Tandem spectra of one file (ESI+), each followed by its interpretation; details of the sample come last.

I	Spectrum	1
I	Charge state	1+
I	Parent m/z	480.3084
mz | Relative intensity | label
55.0547 | 330 | 
57.0341 | 434 | C3H5O+
57.0702 | 388 | 
60.0811 | 933 | C3H10N+
62.0603 | 856 | C2H8NO+
69.0700 | 597 | C5H9+
71.0731 | 363 | 
81.0700 | 334 | 
83.0857 | 589 | C6H11+
86.0600 | 808 | C4H8NO+
86.0966 | 4788 | C5H12N+
95.0855 | 565 | C7H11+
97.1012 | 431 | C7H13+
98.9842 | 340 | 
104.1069 | 10000 | C5H14NO+
124.9997 | 2737 | C2H6O4P+
155.0098 | 794 | C3H8O5P+
181.0261 | 2029 | C5H10O5P+
184.0733 | 3350 | C5H15NO4P+
240.0994 | 1166 | C8H19NO5P+
308.2949 | 391 | 
339.2891 | 3552 | C21H39O3+
Ion formula C23H47NO7P+; adduct and structure open. Class: Glycerophospholipids. Retention time: 388 s.

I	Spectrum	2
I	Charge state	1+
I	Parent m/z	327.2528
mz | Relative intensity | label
57.0704 | 501 | C4H9+
67.0546 | 739 | C5H7+
69.0702 | 632 | C5H9+
79.0544 | 410 | C6H7+
81.0700 | 818 | C6H9+
83.0856 | 386 | 
85.1014 | 1234 | C6H13+
93.0698 | 862 | C7H9+
95.0492 | 453 | C6H7O+
95.0856 | 935 | C7H11+
97.1013 | 454 | C7H13+
105.0698 | 399 | 
107.0854 | 586 | C8H11+
109.1011 | 828 | C8H13+
113.0959 | 998 | C7H13O+
119.0855 | 482 | C9H11+
133.1010 | 684 | C10H13+
147.1167 | 516 | C11H15+
151.1116 | 548 | C10H15O+
165.1273 | 2046 | C11H17O+
277.2162 | 5508 | C18H29O2+
295.2267 | 10000 | C18H31O3+
Likely formula C19H34O4 ([M+H]+, ion C19H35O4+). Retention time: 389 s.
Ranked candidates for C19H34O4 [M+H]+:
  methyl 9,12-dioxooctadecanoate, CCCCCCC(=O)CCC(=O)CCCCCCCC(=O)OC: 22%
  methyl 8,11-dioxooctadecanoate, CCCCCCCC(=O)CCC(=O)CCCCCCC(=O)OC: 3%
  none of these: 75%

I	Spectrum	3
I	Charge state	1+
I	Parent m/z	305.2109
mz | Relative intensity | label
67.0546 | 3621 | C5H7+
79.0543 | 3428 | C6H7+
81.0700 | 7812 | C6H9+
91.0540 | 2661 | C7H7+
93.0698 | 6016 | C7H9+
95.0854 | 6499 | C7H11+
99.0802 | 2542 | 
107.0491 | 7603 | C7H7O+
107.0855 | 4158 | C8H11+
109.1012 | 3518 | C8H13+
119.0855 | 3152 | C9H11+
121.0647 | 2443 | C8H9O+
121.1011 | 3164 | 
133.1012 | 2607 | C10H13+
135.0801 | 4763 | C9H11O+
149.0967 | 2849 | C10H13O+
161.0962 | 2471 | C11H13O+
163.1114 | 4707 | C11H15O+
175.1109 | 3042 | C12H15O+
177.1273 | 4680 | C12H17O+
273.1843 | 5562 | 
305.2107 | 10000 | precursor
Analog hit: FA 18:3;O2 | [M+H-H2O]+ | delta +12.0000 | +C. 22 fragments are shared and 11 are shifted. That gives C19H29O3+. The link is tentative. Retention time: 390 s.

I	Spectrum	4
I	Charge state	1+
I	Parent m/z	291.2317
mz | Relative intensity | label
57.0703 | 3774 | C4H9+
67.0545 | 3052 | C5H7+
69.0701 | 2172 | C5H9+
79.0543 | 2981 | C6H7+
81.0700 | 4697 | C6H9+
85.0648 | 4709 | C5H9O+
93.0698 | 6523 | C7H9+
95.0854 | 4021 | C7H11+
107.0854 | 5859 | C8H11+
109.1011 | 3257 | C8H13+
119.0854 | 2852 | C9H11+
121.1011 | 5273 | 
133.1009 | 2375 | C10H13+
135.1167 | 5952 | C10H15+
147.1167 | 2664 | C11H15+
149.1324 | 5010 | C11H17+
161.1324 | 2542 | C12H17+
163.1479 | 3044 | C12H19+
175.1478 | 2144 | C13H19+
217.1949 | 2883 | C16H25+
259.2054 | 2413 | C18H27O+
291.2315 | 10000 | precursor
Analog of FA 18:4 ethyl ester; mass difference -14.0157, -CH2. 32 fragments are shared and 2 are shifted. Formula C19H30O2, [M+H]+. Likely change: one CH2 fewer (demethylated form or lower homolog). The formula is firmer than the structure. Retention time: 391 s.

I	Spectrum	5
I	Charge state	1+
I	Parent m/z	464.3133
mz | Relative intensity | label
67.0545 | 497 | C5H7+
69.0701 | 457 | C5H9+
70.0655 | 392 | 
81.0700 | 786 | C6H9+
83.0856 | 538 | C6H11+
84.0808 | 839 | C5H10N+
95.0855 | 872 | C7H11+
97.1012 | 388 | 
98.9841 | 480 | H4O4P+
109.1011 | 507 | C8H13+
155.0103 | 607 | C3H8O5P+
173.0207 | 445 | C3H10O6P+
292.2996 | 10000 | C20H38N+
310.3102 | 6265 | C20H40NO+
390.2766 | 797 | C20H41NO4P+
446.3023 | 2612 | C23H45NO5P+
464.3129 | 2798 | precursor
Likely formula C23H46NO6P ([M+H]+, ion C23H47NO6P+). Class: Glycerophospholipids. Retention time: 393 s.
Ranked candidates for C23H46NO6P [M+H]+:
  CCCCCC=CCC=CCCCCCCCCNCCOP(=O)(O)OCC(O)CO (in silico): 13%
  none of these: 87%

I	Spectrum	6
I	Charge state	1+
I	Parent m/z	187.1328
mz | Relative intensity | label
55.0547 | 346 | 
59.0496 | 409 | C3H7O+
67.0545 | 6509 | C5H7+
81.0700 | 724 | C6H9+
83.0856 | 612 | C6H11+
85.0648 | 339 | 
91.0542 | 356 | 
93.0698 | 322 | 
95.0854 | 711 | C7H11+
109.1011 | 10000 | C8H13+
111.0804 | 304 | 
119.0855 | 733 | C9H11+
137.0960 | 400 | C9H13O+
155.1066 | 553 | C9H15O2+
173.1171 | 1711 | C9H17O3+
Ion formula C10H19O3+; adduct and structure open. Retention time: 394 s.

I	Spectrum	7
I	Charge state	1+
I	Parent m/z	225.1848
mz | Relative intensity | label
55.0547 | 3042 | C4H7+
67.0545 | 2529 | C5H7+
69.0702 | 3672 | C5H9+
81.0336 | 7559 | C5H5O+
81.0699 | 4900 | C6H9+
83.0491 | 2307 | C5H7O+
83.0856 | 7012 | C6H11+
91.0542 | 2411 | C7H7+
93.0699 | 3000 | C7H9+
95.0491 | 3750 | C6H7O+
95.0855 | 6309 | C7H11+
97.1012 | 3198 | C7H13+
105.0699 | 2197 | C8H9+
109.1011 | 3931 | C8H13+
111.0802 | 2754 | C7H11O+
119.0854 | 3655 | C9H11+
133.1011 | 3628 | 
147.1166 | 3340 | C11H15+
175.1123 | 1938 | 
175.1481 | 10000 | C13H19+
193.1223 | 4102 | 
193.1584 | 4451 | C13H21O+
Ion formula C14H25O2+; adduct and structure open. Class: Fatty Acyls. Retention time: 395 s.

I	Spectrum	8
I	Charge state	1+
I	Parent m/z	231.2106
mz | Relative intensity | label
55.0548 | 475 | C4H7+
57.0703 | 450 | C4H9+
67.0545 | 1220 | C5H7+
69.0701 | 570 | C5H9+
79.0543 | 1030 | C6H7+
81.0699 | 1827 | C6H9+
91.0543 | 1487 | C7H7+
93.0698 | 2157 | C7H9+
95.0855 | 1812 | C7H11+
105.0698 | 1338 | C8H9+
107.0854 | 1282 | C8H11+
109.1011 | 812 | C8H13+
119.0854 | 2009 | C9H11+
121.1010 | 1349 | 
133.1010 | 2795 | C10H13+
135.1166 | 1610 | C10H15+
147.1167 | 2803 | C11H15+
149.1323 | 2239 | C11H17+
161.1325 | 2351 | C12H17+
175.1478 | 1605 | C13H19+
189.1637 | 758 | C14H21+
231.2105 | 10000 | precursor
Ion formula C17H27+; adduct and structure open. Retention time: 396 s.

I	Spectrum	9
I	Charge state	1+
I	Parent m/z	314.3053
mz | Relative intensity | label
55.0547 | 317 | C4H7+
56.0501 | 778 | C3H6N+
57.0704 | 911 | C4H9+
60.0448 | 1417 | C2H6NO+
67.0546 | 408 | C5H7+
69.0702 | 466 | C5H9+
71.0858 | 1006 | C5H11+
81.0701 | 632 | C6H9+
83.0857 | 553 | C6H11+
85.1014 | 460 | C6H13+
86.0602 | 504 | C4H8NO+
93.0700 | 354 | C7H9+
95.0854 | 1032 | C7H11+
97.1012 | 554 | C7H13+
109.1009 | 350 | C8H13+
254.2844 | 355 | C17H36N+
266.2849 | 346 | C18H36N+
268.3002 | 867 | C18H38N+
278.2836 | 369 | C19H36N+
284.2946 | 4680 | C18H38NO+
296.2948 | 3840 | C19H38NO+
314.3055 | 10000 | precursor
Ion formula C19H40NO2+; adduct and structure open. Retention time: 402 s.
Ranked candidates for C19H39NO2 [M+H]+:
  2-amino-1-hydroxynonadecan-3-one, CCCCCCCCCCCCCCCCC(=O)C(N)CO: 10%
  none of these: 90%

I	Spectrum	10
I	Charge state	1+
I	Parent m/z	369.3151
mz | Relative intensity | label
81.0701 | 2588 | C6H9+
95.0855 | 2603 | C7H11+
107.0854 | 1672 | C8H11+
109.1011 | 2502 | C8H13+
113.0961 | 2391 | C7H13O+
119.0854 | 1730 | C9H11+
121.1010 | 2137 | 
133.1011 | 2396 | C10H13+
135.1167 | 2399 | C10H15+
147.1168 | 2217 | C11H15+
149.1320 | 1737 | C11H17+
159.1170 | 1466 | C12H15+
161.1326 | 1969 | C12H17+
175.1478 | 1754 | C13H19+
187.1481 | 3447 | C14H19+
189.1637 | 2856 | C14H21+
201.1635 | 2295 | C15H21+
215.1790 | 3074 | C16H23+
229.1948 | 1400 | C17H25+
241.1950 | 1954 | C18H25+
351.3043 | 10000 | C26H39+
369.3144 | 8003 | precursor
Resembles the [M+H-2H2O]+ spectrum of Lithocholic acid (CC(CCC(=O)O)C1CCC2C3CCC4CC(O)CCC4(C)C3CCC12C, m/z 341.2839); the precursor differs by +C2H4. (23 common, 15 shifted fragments) That gives C26H41O+. The scaffold is a hypothesis. Retention time: 416 s.

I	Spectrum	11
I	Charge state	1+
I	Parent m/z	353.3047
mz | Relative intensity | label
55.0548 | 2046 | C4H7+
57.0340 | 482 | C3H5O+
57.0705 | 1565 | C4H9+
67.0546 | 1779 | C5H7+
69.0702 | 3042 | C5H9+
71.0858 | 1234 | C5H11+
79.0547 | 462 | C6H7+
81.0700 | 2517 | C6H9+
83.0857 | 2690 | C6H11+
85.1012 | 447 | C6H13+
93.0698 | 1290 | C7H9+
95.0855 | 2522 | C7H11+
97.0648 | 362 | C6H9O+
97.1012 | 2681 | C7H13+
107.0854 | 1006 | C8H11+
109.1013 | 1210 | C8H13+
111.1167 | 638 | C8H15+
121.1011 | 1132 | 
123.1168 | 493 | C9H15+
135.1166 | 1065 | C10H15+
149.1327 | 631 | C11H17+
353.3053 | 10000 | precursor
Ion formula C22H41O3+; adduct and structure open. Class: Glycerolipids. Retention time: 420 s.

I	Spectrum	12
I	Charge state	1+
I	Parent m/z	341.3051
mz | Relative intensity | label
55.0547 | 2034 | C4H7+
57.0339 | 1382 | C3H5O+
57.0703 | 3757 | C4H9+
67.0546 | 1978 | C5H7+
69.0702 | 2751 | C5H9+
71.0858 | 3486 | C5H11+
81.0700 | 5557 | C6H9+
83.0857 | 4543 | C6H11+
85.0648 | 522 | C5H9O+
85.1013 | 1829 | C6H13+
95.0855 | 10000 | C7H11+
97.1011 | 5610 | C7H13+
99.0803 | 933 | 
109.1012 | 4529 | C8H13+
111.1170 | 2323 | C8H15+
123.1168 | 3350 | C9H15+
125.1329 | 517 | C9H17+
137.1323 | 1161 | C10H17+
249.2587 | 555 | 
267.2683 | 3857 | C18H35O+
285.2785 | 524 | C18H37O2+
341.3049 | 5386 | precursor
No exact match. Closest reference: MG 14:0 ([M+H-H2O]+ 285.2424), shifted by +56.0626 (+C4H8). 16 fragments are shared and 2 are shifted. Ion formula C21H41O3+. Suggests C4H8 more (longer chain). The scaffold is a hypothesis. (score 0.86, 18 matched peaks). Retention time: 420 s.

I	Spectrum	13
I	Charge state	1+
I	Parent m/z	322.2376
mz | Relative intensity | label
55.0547 | 705 | C4H7+
67.0546 | 802 | C5H7+
71.0858 | 4778 | C5H11+
79.0544 | 751 | C6H7+
80.0496 | 460 | C5H6N+
83.0857 | 722 | C6H11+
93.0700 | 569 | C7H9+
97.1012 | 2549 | C7H13+
99.0805 | 3503 | C6H11O+
107.0855 | 2169 | C8H11+
109.1013 | 490 | C8H13+
125.0961 | 4197 | C8H13O+
135.0804 | 1598 | C9H11O+
138.1277 | 1092 | C9H16N+
153.0909 | 1295 | C9H13O2+
164.1070 | 5898 | C10H14NO+
192.1382 | 10000 | C12H18NO+
203.1277 | 2678 | 
224.1646 | 947 | C13H22NO2+
262.2170 | 591 | C17H28NO+
290.2114 | 7285 | C18H28NO2+
322.2375 | 3674 | precursor
Likely formula C19H31NO3 ([M+H]+, ion C19H32NO3+). Class: Organooxygen compounds. Retention time: 422 s.

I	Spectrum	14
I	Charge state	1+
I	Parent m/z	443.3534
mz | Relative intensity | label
57.0703 | 307 | 
67.0545 | 429 | C5H7+
69.0702 | 591 | C5H9+
81.0700 | 1847 | C6H9+
83.0857 | 427 | C6H11+
95.0855 | 1552 | C7H11+
97.1012 | 338 | 
109.1012 | 1149 | C8H13+
123.1168 | 726 | C9H15+
137.1324 | 338 | 
149.0961 | 1354 | C10H13O+
163.1116 | 1053 | C11H15O+
165.0909 | 10000 | C10H13O2+
175.1115 | 406 | C12H15O+
177.0909 | 823 | C11H13O2+
189.1273 | 386 | 
191.1066 | 811 | C12H15O2+
205.1221 | 1174 | C13H17O2+
Ion formula C29H47O3+; adduct and structure open. Retention time: 426 s.
Ranked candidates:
  13'-carboxy-alpha-tocopherol, Cc1c(C)c2c(c(C)c1O)CCC(C)(CCCC(C)CCCC(C)CCCC(C)C(=O)O)O2 as [M+H-H2O]+: 8%
  CC(C=O)=CCCC(C)CCCC(C)CCCC1(C)CCc2c(C)c(O)c(C)c(C)c2O1 as [M+H]+ (in silico): 3%
  none of these: 89%

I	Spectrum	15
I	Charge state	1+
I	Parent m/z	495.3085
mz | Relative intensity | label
57.0339 | 849 | C3H5O+
57.0703 | 2419 | C4H9+
67.0546 | 583 | C5H7+
69.0701 | 652 | C5H9+
71.0858 | 2321 | C5H11+
75.0442 | 361 | 
81.0699 | 1262 | C6H9+
83.0855 | 1147 | C6H11+
85.1013 | 1201 | C6H13+
95.0854 | 1890 | C7H11+
97.1011 | 1194 | C7H13+
98.9840 | 3428 | H4O4P+
109.1011 | 1151 | C8H13+
111.1170 | 334 | 
123.1165 | 536 | C9H15+
136.9996 | 391 | 
155.0103 | 8237 | C3H8O5P+
173.0207 | 638 | C3H10O6P+
229.0456 | 685 | 
341.3052 | 10000 | C21H41O3+
402.3453 | 350 | 
477.2987 | 908 | C24H46O7P+
Ion formula C24H48O8P+; adduct and structure open. Class: Glycerophospholipids. Retention time: 428 s.

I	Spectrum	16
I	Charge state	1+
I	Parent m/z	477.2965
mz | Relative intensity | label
57.0339 | 1998 | C3H5O+
57.0703 | 3057 | C4H9+
67.0545 | 630 | C5H7+
69.0702 | 887 | C5H9+
71.0857 | 2568 | C5H11+
81.0700 | 1666 | C6H9+
83.0857 | 792 | C6H11+
85.1013 | 2081 | C6H13+
95.0853 | 2120 | C7H11+
97.1010 | 873 | C7H13+
98.9841 | 5176 | 
109.1010 | 729 | C8H13+
136.9998 | 8237 | 
155.0101 | 10000 | 
193.0251 | 1327 | 
211.0371 | 1949 | 
239.2159 | 498 | 
301.9627 | 542 | 
341.2050 | 873 | 
341.3047 | 6211 | C21H41O3+
385.0656 | 545 | 
477.2957 | 4722 | precursor
Ion C22H47NaO7P+; neutral C22H47O7P, RDBE 0; structure open. Retention time: 428 s.

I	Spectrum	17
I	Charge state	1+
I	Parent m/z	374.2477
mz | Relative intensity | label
53.9938 | 346 | 
58.9540 | 320 | 
83.0569 | 342 | 
86.0601 | 10000 | C4H8NO+
91.8665 | 526 | 
117.0699 | 1471 | C9H9+
119.0854 | 1860 | C9H11+
129.0697 | 809 | C10H9+
131.0855 | 880 | C10H11+
143.0856 | 4202 | C11H11+
145.1011 | 4026 | C11H13+
157.1010 | 1478 | C12H13+
159.1172 | 1594 | C12H15+
171.1167 | 399 | 
183.1165 | 586 | C14H15+
289.1945 | 1008 | C22H25+
374.2464 | 2075 | precursor
Ion formula C26H32NO+; adduct and structure open. Retention time: 430 s.

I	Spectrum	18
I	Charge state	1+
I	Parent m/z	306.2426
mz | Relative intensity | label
55.0547 | 1643 | C4H7+
67.0545 | 4495 | C5H7+
69.0702 | 3035 | C5H9+
79.0542 | 613 | C6H7+
81.0700 | 5273 | C6H9+
83.0855 | 470 | C6H11+
85.0649 | 381 | C5H9O+
91.0543 | 533 | C7H7+
93.0700 | 549 | C7H9+
95.0856 | 1965 | C7H11+
105.0699 | 919 | C8H9+
107.0856 | 565 | C8H11+
110.0963 | 2454 | C7H12N+
119.0854 | 728 | C9H11+
120.8544 | 353 | 
121.1013 | 581 | 
123.1168 | 873 | C9H15+
147.1164 | 1241 | C11H15+
289.1775 | 426 | 
306.2429 | 10000 | precursor
Ion formula C19H32NO2+; adduct and structure open. Retention time: 435 s.

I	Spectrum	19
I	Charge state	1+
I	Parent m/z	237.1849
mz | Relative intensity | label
67.0546 | 4001 | C5H7+
69.0701 | 824 | C5H9+
79.0544 | 908 | C6H7+
81.0699 | 8550 | C6H9+
93.0699 | 1581 | C7H9+
95.0855 | 10000 | C7H11+
105.0701 | 751 | C8H9+
107.0854 | 2466 | C8H11+
109.1012 | 3970 | C8H13+
119.0856 | 673 | C9H11+
121.1012 | 3625 | 
123.0804 | 881 | C8H11O+
123.1169 | 805 | C9H15+
131.0856 | 1398 | 
135.1165 | 767 | C10H15+
145.1012 | 1392 | 
149.0957 | 950 | C10H13O+
163.1481 | 2026 | C12H19+
177.1637 | 1030 | C13H21+
187.1478 | 4104 | C14H19+
205.1581 | 2115 | C14H21O+
237.1840 | 1646 | precursor
Ion formula C15H25O2+; adduct and structure open. Retention time: 440 s.

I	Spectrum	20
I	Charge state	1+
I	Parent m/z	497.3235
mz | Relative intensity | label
57.0339 | 477 | C3H5O+
57.0703 | 440 | C4H9+
69.0702 | 461 | C5H9+
71.0860 | 462 | C5H11+
81.0701 | 351 | 
83.0857 | 591 | C6H11+
97.1013 | 719 | C7H13+
98.9841 | 4749 | H4O4P+
111.1168 | 351 | 
155.0103 | 10000 | C3H8O5P+
173.0209 | 1434 | C3H10O6P+
229.0471 | 1196 | C6H14O7P+
Lipid LPG O-18:1 (C24H49O8P, [M+H]+); chains and positions are not fixed. Retention time: 440 s.

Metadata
Source given for the study: environmental samples
Acquired on: Q Exactive
Preparation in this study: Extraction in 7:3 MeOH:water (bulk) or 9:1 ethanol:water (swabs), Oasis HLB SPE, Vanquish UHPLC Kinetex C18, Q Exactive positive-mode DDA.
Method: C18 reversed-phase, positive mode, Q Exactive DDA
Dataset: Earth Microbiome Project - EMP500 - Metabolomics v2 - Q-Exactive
